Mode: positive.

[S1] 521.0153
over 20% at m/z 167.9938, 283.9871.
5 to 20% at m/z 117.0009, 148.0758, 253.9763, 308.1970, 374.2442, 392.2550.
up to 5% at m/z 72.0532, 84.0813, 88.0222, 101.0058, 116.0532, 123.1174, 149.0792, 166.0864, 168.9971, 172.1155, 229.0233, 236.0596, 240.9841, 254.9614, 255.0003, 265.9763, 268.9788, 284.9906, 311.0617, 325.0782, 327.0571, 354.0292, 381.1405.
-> No annotation. Retention 35.4 min.

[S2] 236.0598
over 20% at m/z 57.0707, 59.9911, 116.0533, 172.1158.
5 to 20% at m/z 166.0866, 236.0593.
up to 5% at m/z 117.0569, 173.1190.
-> No annotation. Retention 35.4 min.

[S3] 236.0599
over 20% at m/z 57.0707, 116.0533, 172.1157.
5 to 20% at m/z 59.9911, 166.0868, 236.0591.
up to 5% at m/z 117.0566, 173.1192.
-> Unassigned. Retention 35.4 min.

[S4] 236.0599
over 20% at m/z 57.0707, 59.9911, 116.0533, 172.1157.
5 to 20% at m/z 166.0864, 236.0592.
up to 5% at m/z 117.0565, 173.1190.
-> Unassigned. Retention 35.5 min.

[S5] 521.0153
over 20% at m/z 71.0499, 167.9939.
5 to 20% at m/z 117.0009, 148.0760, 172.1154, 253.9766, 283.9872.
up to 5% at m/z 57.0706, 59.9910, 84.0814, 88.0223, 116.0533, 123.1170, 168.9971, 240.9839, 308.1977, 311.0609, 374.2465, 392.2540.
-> No annotation. Retention 35.5 min.

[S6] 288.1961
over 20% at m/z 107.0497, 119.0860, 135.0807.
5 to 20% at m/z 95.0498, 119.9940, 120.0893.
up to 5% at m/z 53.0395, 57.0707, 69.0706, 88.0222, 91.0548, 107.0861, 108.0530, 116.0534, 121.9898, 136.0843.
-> Ion formula C18H26NO2+; adduct and structure open. Likely class: Benzene and substituted derivatives. Estimated probability 1.00. Retention 35.5 min.
Peak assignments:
91.0548 C7H7+
95.0498 C6H7O+
107.0497 C7H7O+
119.0860 C9H11+
135.0807 C9H11O+

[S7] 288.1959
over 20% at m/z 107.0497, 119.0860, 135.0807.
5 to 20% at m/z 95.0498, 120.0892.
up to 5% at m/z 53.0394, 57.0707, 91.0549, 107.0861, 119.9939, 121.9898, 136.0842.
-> Ion formula C18H26NO2+; adduct and structure open. Likely class: Benzene and substituted derivatives. Estimated probability 1.00. Retention 35.5 min.
Peak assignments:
91.0549 C7H7+
95.0498 C6H7O+
107.0497 C7H7O+
119.0860 C9H11+
135.0807 C9H11O+

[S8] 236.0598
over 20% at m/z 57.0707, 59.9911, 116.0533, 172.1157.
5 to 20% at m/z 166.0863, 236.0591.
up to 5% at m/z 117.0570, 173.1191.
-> No confident match or formula. Retention 35.6 min.

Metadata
Source given for the study: environmental samples
Method: hydroxyl derivatization
Study: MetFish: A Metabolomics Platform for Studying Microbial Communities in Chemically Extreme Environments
